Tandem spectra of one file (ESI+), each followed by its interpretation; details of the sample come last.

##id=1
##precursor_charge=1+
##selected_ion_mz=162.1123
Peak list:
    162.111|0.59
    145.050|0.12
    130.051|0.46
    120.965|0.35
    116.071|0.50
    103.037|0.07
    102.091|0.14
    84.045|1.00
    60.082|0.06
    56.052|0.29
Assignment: Composition C7H16NO3+; not identified further. Eluted at 0.4 min.
Assigned peaks: 60.082 = C3H10N+; 84.045 = C4H6NO+ loss of C3H10O2; 102.091 = C5H12NO+ loss of C2H4O2; 116.071 = C5H10NO2+ loss of C2H6O; 162.111 = C7H16NO3+ precursor

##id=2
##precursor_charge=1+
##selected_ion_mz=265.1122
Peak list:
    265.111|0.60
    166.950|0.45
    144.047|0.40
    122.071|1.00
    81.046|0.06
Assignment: Composition C12H17N4OS+; not identified further. Class: Diazines. Eluted at 0.4 min.
Assigned peaks: 122.071 = C6H8N3+; 144.047 = C6H10NOS+; 265.111 = C12H17N4OS+ precursor

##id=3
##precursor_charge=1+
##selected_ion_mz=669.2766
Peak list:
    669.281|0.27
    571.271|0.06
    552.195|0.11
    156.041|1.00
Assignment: Ion C26H46N4O14P+; neutral C26H45N4O14P, RDBE 7; structure open. Eluted at 0.5 min.
Assigned peaks: 156.041 = C5H6N3O3+; 552.195 = C21H35N3O12P+; 669.281 = C26H46N4O14P+ precursor

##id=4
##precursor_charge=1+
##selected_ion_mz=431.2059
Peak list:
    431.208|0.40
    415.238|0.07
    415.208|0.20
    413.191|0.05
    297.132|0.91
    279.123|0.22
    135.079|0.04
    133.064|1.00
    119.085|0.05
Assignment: Ion C24H31O7+, likely [M+H]+ of C24H30O7; structure open. Eluted at 0.7 min.
Assigned peaks: 119.085 = C9H11+; 133.064 = C9H9O+; 279.123 = C15H19O5+; 297.132 = C15H21O6+; 431.208 = C24H31O7+ precursor

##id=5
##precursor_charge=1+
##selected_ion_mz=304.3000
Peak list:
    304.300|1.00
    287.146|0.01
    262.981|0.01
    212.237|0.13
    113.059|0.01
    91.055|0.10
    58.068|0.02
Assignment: [M]+ of C21H38N: Benzododecinium, CCCCCCCCCCCC[N+](C)(C)Cc1ccccc1, or an isomer much like it. Class: Benzene and substituted derivatives. Eluted at 0.9 min.
Chance of each structure for C21H38N [M]+: 0.94 Benzododecinium, CCCCCCCCCCCC[N+](C)(C)Cc1ccccc1; 0.06 none of these
Assigned peaks: 91.055 = C7H7+; 212.237 = C14H30N+ loss of C7H8; 304.300 = C21H38N+ precursor

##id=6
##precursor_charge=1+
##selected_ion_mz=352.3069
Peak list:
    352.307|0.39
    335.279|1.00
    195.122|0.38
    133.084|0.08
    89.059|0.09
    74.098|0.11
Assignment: Ion C18H42NO5+, likely [M+NH4]+ of C18H38O5; structure open. Class: Organooxygen compounds. Eluted at 1.3 min.
Chance of each structure for C18H38O5 [M+NH4]+: 0.49 2-[2-[2-(2-decoxyethoxy)ethoxy]ethoxy]ethanol, CCCCCCCCCCOCCOCCOCCOCCO; 0.04 2-[2-[2-[2-(8-methylnonoxy)ethoxy]ethoxy]ethoxy]ethanol, CC(C)CCCCCCCOCCOCCOCCOCCO; 0.47 none of these
Assigned peaks: 195.122 = C8H19O5+; 335.279 = C18H39O5+ loss of NH3; 352.307 = C18H42NO5+ precursor

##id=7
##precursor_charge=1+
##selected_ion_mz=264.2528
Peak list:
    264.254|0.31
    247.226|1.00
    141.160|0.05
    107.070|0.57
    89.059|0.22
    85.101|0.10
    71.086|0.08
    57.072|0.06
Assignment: Ion C14H34NO3+, likely [M+NH4]+ of C14H30O3; structure open. Eluted at 1.3 min.
Chance of each structure for C14H30O3 [M+NH4]+: 0.42 2-(2-decoxyethoxy)ethanol, CCCCCCCCCCOCCOCCO; 0.05 2-[2-(8-methylnonoxy)ethoxy]ethanol, CC(C)CCCCCCCOCCOCCO; 0.04 2-[2-(3-methylnonoxy)ethoxy]ethanol, CCCCCCC(C)CCOCCOCCO; 0.03 2-[2-(7-methylnonoxy)ethoxy]ethanol, CCC(C)CCCCCCOCCOCCO; 0.46 none of these
Assigned peaks: 71.086 = C5H11+; 85.101 = C6H13+; 107.070 = C4H11O3+; 247.226 = C14H31O3+ loss of NH3; 264.254 = C14H34NO3+ precursor

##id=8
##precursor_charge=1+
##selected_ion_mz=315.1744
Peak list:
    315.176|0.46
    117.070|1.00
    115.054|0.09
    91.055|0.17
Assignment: Tentative composition C23H23O+. Eluted at 1.6 min.
Assigned peaks: 91.055 = C7H7+; 115.054 = C9H7+; 117.070 = C9H9+; 315.176 = C23H23O+ precursor

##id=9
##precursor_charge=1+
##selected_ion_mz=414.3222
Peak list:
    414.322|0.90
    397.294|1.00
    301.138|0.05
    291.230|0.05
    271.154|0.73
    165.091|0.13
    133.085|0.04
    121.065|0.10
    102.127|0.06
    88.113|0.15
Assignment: Composition C23H44NO5+; not identified further. Eluted at 1.7 min.
Assigned peaks: 121.065 = C8H9O+; 165.091 = C10H13O2+; 271.154 = C14H23O5+; 397.294 = C23H41O5+ loss of NH3; 414.322 = C23H44NO5+ precursor

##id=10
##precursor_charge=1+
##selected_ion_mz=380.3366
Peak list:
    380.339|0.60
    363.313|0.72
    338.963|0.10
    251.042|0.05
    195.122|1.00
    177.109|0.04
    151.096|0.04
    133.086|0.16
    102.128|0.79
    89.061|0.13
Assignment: Composition C20H46NO5+; not identified further. Class: Organooxygen compounds. Eluted at 1.9 min.
Assigned peaks: 151.096 = C6H15O4+; 195.122 = C8H19O5+; 363.313 = C20H43O5+ loss of NH3; 380.339 = C20H46NO5+ precursor

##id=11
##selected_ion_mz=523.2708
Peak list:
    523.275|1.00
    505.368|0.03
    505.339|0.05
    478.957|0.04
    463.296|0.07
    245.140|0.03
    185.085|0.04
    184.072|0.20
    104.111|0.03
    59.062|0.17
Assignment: Not annotated. Eluted at 2.0 min.

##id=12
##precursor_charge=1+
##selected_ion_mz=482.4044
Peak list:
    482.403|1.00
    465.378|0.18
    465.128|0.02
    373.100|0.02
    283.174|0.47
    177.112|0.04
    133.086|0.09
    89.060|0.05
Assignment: Ion C25H56NO7+, likely [M+NH4]+ of C25H52O7; structure open. Class: Organooxygen compounds. Eluted at 2.2 min.
Chance of each structure for C25H52O7 [M+NH4]+: 0.22 CCCCCCCCCCCCCOCCOCCOCCOCCOCCOCCO; 0.10 CCCCCCCCCCCC(C)OCCOCCOCCOCCOCCOCCO (in silico); 0.68 none of these
Assigned peaks: 283.174 = C12H27O7+; 465.378 = C25H53O7+ loss of NH3; 482.403 = C25H56NO7+ precursor

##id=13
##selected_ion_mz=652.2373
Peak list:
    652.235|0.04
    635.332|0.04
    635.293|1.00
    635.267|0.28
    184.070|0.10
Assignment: No confident match or formula. Eluted at 2.7 min.

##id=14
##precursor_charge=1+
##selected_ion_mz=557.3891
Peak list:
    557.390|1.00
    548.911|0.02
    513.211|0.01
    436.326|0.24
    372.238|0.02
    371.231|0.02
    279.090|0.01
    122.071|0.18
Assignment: Ion C32H53N4O2S+, likely [M]+ of C32H53N4O2S; structure open. Class: Diazines. Eluted at 2.8 min.
Chance of each structure for C32H53N4O2S [M]+: 0.12 CCCCCCCCC=CCCCCCCCCCC(=O)OCCc1sc[n+](Cc2cnc(C)nc2N)c1C (in silico); 0.08 CCCCCCCCC=CCCCCCCCCCC(=O)Nc1nc(C)ncc1C[n+]1csc(CCO)c1C (in silico); 0.80 none of these
Assigned peaks: 122.071 = C6H8N3+; 372.238 = C23H34NOS+; 436.326 = C26H46NO2S+; 557.390 = C32H53N4O2S+ precursor

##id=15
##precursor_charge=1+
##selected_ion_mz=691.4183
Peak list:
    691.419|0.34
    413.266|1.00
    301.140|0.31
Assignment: Composition C40H60NaO8+; not identified further. Eluted at 3.5 min.
Assigned peaks: 301.140 = C16H22NaO4+; 413.266 = C24H38NaO4+; 691.419 = C40H60NaO8+ precursor

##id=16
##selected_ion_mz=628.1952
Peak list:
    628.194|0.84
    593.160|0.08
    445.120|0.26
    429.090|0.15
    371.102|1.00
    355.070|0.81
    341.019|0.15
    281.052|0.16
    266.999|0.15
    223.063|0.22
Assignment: No annotation. Eluted at 4.0 min.

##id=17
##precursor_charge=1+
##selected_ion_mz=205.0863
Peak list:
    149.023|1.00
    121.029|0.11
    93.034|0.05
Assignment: Composition C12H13O3+; not identified further. Class: Benzene and substituted derivatives. Eluted at 4.3 min.
Assigned peaks: 93.034 = C6H5O+; 121.029 = C7H5O2+ loss of C5H8O; 149.023 = C8H5O3+ loss of C4H8

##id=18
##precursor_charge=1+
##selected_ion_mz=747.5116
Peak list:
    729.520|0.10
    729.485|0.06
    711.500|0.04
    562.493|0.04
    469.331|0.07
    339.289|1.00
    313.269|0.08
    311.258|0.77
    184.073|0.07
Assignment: Ion C40H76O10P+, likely [M+H]+ of C40H75O10P; structure open. Class: Glycerophospholipids. Eluted at 5.2 min.
Assigned peaks: 311.258 = C19H35O3+; 339.289 = C21H39O3+; 469.331 = C23H50O7P+; 711.500 = C40H72O8P+ loss of 2 H2O

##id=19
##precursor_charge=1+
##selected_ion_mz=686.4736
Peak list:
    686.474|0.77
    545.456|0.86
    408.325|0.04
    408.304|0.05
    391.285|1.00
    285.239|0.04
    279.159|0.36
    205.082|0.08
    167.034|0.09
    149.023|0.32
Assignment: PE 32:3, C37H68NO8P, [M+H]+; phosphatidylethanolamine by its class-specific fragments. Eluted at 5.5 min.
Assigned peaks: 149.023 = C8H5O3+; 167.034 = C8H7O4+; 279.159 = C16H23O4+; 391.285 = C24H39O4+; 408.325 = C21H47NO4P+; 545.456 = C35H61O4+; 686.474 = C37H69NO8P+ precursor

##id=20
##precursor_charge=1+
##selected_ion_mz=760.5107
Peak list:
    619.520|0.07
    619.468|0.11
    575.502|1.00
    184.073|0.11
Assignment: PS 34:2, C40H74NO10P, [M+H]+; phosphatidylserine by its class-specific fragments. Eluted at 5.5 min.
Assigned peaks: 575.502 = C37H67O4+; 619.468 = C34H68O7P+; 619.520 = C39H72O3P+

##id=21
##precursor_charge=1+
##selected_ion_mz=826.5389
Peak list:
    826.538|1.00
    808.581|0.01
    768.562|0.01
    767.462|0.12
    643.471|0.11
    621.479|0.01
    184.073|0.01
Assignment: Ion C46H78NNaO8P+, likely [M+Na]+ of C46H78NO8P; structure open. Class: Glycerophospholipids. Eluted at 5.5 min.
Assigned peaks: 767.462 = C43H69NaO8P+ loss of C3H9N; 826.538 = C46H78NNaO8P+ precursor

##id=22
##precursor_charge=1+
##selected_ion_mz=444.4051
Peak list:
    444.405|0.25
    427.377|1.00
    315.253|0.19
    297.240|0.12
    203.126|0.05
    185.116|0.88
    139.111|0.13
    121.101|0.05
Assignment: Composition C26H54NO4+; not identified further. Another ion of the same compound would help confirm this. Eluted at 5.6 min.
Assigned peaks: 121.101 = C9H13+; 315.253 = C18H35O4+; 427.377 = C26H51O4+ loss of NH3; 444.405 = C26H54NO4+ precursor

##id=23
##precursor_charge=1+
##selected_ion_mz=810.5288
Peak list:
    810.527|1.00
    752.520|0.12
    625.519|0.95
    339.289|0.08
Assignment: Lipid: PS 38:5 (C44H76NO10P, [M+H]+). Eluted at 5.6 min.
Assigned peaks: 339.289 = C21H39O3+; 752.520 = C42H75NO8P+ loss of C2H2O2; 810.527 = C44H77NO10P+ precursor

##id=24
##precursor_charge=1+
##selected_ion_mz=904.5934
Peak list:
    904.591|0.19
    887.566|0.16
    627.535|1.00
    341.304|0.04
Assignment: [M+NH4]+ of PI 38:4, C47H83O13P (rule-based lipid annotation). Sum composition; the individual chains are not resolved. Eluted at 6.0 min.
Assigned peaks: 341.304 = C21H41O3+; 627.535 = C41H71O4+; 887.566 = C47H84O13P+ loss of NH3; 904.591 = C47H87NO13P+ precursor

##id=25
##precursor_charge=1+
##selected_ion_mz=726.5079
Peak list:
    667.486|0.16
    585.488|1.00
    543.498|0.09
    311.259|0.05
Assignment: Fragments are those of a phosphatidylethanolamine. Mass fits PE 35:4, C40H72NO8P, as [M+H]+. Eluted at 6.0 min.
Assigned peaks: 311.259 = C19H35O3+; 543.498 = C33H67O5+; 585.488 = C38H65O4+

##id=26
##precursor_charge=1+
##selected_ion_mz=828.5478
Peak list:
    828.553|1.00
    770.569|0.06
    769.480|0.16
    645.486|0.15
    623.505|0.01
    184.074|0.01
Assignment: Ion C46H80NNaO8P+, likely [M+Na]+ of C46H80NO8P; structure open. Class: Glycerophospholipids. Eluted at 6.1 min.
Assigned peaks: 769.480 = C43H71NaO8P+ loss of C3H9N; 828.553 = C46H80NNaO8P+ precursor

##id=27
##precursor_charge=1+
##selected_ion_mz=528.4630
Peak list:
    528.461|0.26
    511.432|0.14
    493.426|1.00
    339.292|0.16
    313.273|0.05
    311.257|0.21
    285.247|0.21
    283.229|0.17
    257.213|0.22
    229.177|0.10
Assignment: Composition C31H62NO5+; not identified further. Class: Glycerolipids. Eluted at 6.3 min.
Assigned peaks: 257.213 = C15H29O3+; 283.229 = C17H31O3+; 285.247 = C20H31N+•; 311.257 = C19H35O3+; 313.273 = C19H37O3+; 493.426 = C31H57O4+ loss of H2O + NH3; 528.461 = C31H62NO5+ precursor

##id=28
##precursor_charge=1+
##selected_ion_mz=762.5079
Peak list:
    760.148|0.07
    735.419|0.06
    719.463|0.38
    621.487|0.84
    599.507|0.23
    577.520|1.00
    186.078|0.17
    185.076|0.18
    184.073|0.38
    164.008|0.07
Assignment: Composition C41H74NNaO8P+; not identified further. Class: Glycerophospholipids. Another ion of the same compound would help confirm this. Eluted at 6.3 min.
Assigned peaks: 164.008 = C2H8NNaO4P+; 599.507 = C39H67O4+; 719.463 = C39H69NaO8P+ loss of C2H5N

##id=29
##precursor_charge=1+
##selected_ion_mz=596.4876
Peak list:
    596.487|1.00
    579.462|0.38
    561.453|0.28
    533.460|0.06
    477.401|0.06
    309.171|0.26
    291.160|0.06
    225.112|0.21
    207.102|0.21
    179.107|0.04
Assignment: Tentative composition C35H66NO6+. Eluted at 6.4 min.
Assigned peaks: 179.107 = C11H15O2+; 207.102 = C12H15O3+; 225.112 = C12H17O4+; 291.160 = C17H23O4+; 309.171 = C17H25O5+; 533.460 = C34H61O4+ loss of CH5NO2; 561.453 = C35H61O5+ loss of H2O + NH3; 579.462 = C35H63O6+ loss of NH3; 596.487 = C35H66NO6+ precursor

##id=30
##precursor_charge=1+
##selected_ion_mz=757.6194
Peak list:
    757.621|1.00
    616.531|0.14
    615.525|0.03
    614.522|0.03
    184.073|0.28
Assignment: Fragments are those of a sphingomyelin. Mass fits SM 38:2;O2, C43H85N2O6P, as [M+H]+. Eluted at 6.7 min.
Assigned peaks: 184.073 = C5H15NO4P+; 757.621 = C43H86N2O6P+ precursor

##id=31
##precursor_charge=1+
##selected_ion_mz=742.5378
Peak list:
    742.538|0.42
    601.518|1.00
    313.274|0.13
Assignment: phosphatidylethanolamine; PE 36:3; C41H76NO8P; [M+H]+. Eluted at 6.8 min.
Assigned peaks: 313.274 = C19H37O3+; 601.518 = C39H69O4+; 742.538 = C41H77NO8P+ precursor

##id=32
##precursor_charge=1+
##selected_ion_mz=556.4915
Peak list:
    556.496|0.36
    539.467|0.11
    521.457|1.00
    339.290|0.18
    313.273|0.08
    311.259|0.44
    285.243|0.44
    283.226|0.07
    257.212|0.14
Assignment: [M+NH4]+ of DG 30:1, C33H62O5 (rule-based lipid annotation). Eluted at 6.9 min.
Assigned peaks: 257.212 = C15H29O3+; 283.226 = C17H31O3+; 285.243 = C17H33O3+; 311.259 = C19H35O3+; 313.273 = C19H37O3+; 339.290 = C21H39O3+; 521.457 = C33H61O4+ loss of H2O + NH3; 539.467 = C33H63O5+ loss of NH3; 556.496 = C33H66NO5+ precursor

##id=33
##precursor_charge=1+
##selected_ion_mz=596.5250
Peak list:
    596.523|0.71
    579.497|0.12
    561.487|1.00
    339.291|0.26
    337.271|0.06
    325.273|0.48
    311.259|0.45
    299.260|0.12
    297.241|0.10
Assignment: [M+NH4]+ of DG 33:2, C36H66O5 (rule-based lipid annotation). Eluted at 7.3 min.
Assigned peaks: 299.260 = C18H35O3+; 311.259 = C19H35O3+; 325.273 = C20H37O3+; 339.291 = C21H39O3+; 561.487 = C36H65O4+ loss of H2O + NH3; 579.497 = C36H67O5+ loss of NH3; 596.523 = C36H70NO5+ precursor

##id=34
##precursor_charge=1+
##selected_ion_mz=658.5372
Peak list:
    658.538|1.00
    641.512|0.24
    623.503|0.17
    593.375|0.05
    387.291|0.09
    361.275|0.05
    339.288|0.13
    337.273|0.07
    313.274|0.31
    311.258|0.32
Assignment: [M+NH4]+ of DG 38:6, C41H68O5 (rule-based lipid annotation). Eluted at 7.4 min.
Assigned peaks: 311.258 = C19H35O3+; 313.274 = C19H37O3+; 337.273 = C21H37O3+; 361.275 = C23H37O3+; 387.291 = C25H39O3+; 623.503 = C41H67O4+ loss of H2O + NH3; 641.512 = C41H69O5+ loss of NH3; 658.538 = C41H72NO5+ precursor

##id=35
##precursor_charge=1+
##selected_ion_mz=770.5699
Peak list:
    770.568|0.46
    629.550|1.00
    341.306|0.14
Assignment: Composition C43H81NO8P+; not identified further. Class: Glycerophospholipids. Eluted at 7.4 min.
Assigned peaks: 341.306 = C21H41O3+; 629.550 = C41H73O4+; 770.568 = C43H81NO8P+ precursor

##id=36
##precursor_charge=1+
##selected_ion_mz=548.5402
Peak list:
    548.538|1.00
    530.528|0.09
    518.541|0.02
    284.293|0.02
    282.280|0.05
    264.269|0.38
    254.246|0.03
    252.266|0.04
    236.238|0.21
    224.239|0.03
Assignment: Composition C36H70NO2+; not identified further. Class: Sphingolipids. Eluted at 7.5 min.
Assigned peaks: 236.238 = C16H30N+; 264.269 = C18H34N+; 282.280 = C18H36NO+; 530.528 = C36H68NO+ loss of H2O; 548.538 = C36H70NO2+ precursor

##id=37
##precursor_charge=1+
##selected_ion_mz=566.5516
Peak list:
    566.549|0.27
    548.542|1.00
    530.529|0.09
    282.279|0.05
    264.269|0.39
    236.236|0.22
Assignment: Cer 36:1;O2, C36H71NO3, [M+H]+; ceramide by its class-specific fragments. Eluted at 7.5 min.
Assigned peaks: 264.269 = C18H34N+; 282.279 = C18H36NO+; 530.529 = C36H68NO+ loss of 2 H2O; 548.542 = C36H70NO2+ loss of H2O; 566.549 = C36H72NO3+ precursor

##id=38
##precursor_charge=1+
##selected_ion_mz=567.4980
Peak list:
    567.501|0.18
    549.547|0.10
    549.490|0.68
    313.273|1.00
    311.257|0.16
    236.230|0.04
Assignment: Ion C35H67O5+, likely [M+H]+ of C35H66O5; structure open. Class: Glycerolipids. Eluted at 7.5 min.
Assigned peaks: 311.257 = C19H35O3+; 313.273 = C19H37O3+; 549.490 = C35H65O4+ loss of H2O; 567.501 = C35H67O5+ precursor

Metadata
Species: Homo sapiens
Genotype: TM6SF2 knockdown (shRNA)
Strain: HuH-7_Lok
Medium: delipidated serum DMEM
Treatment: BSA-oleate
Dose: 200 µM oleate for 24 h
Material: HuH-7_Lok liver cell line cells
Study: Metabolomics Workbench ST000679 - GNPS - Functional genomics study on Non Alcoholic fatty liver disease (NAFLD) - part II
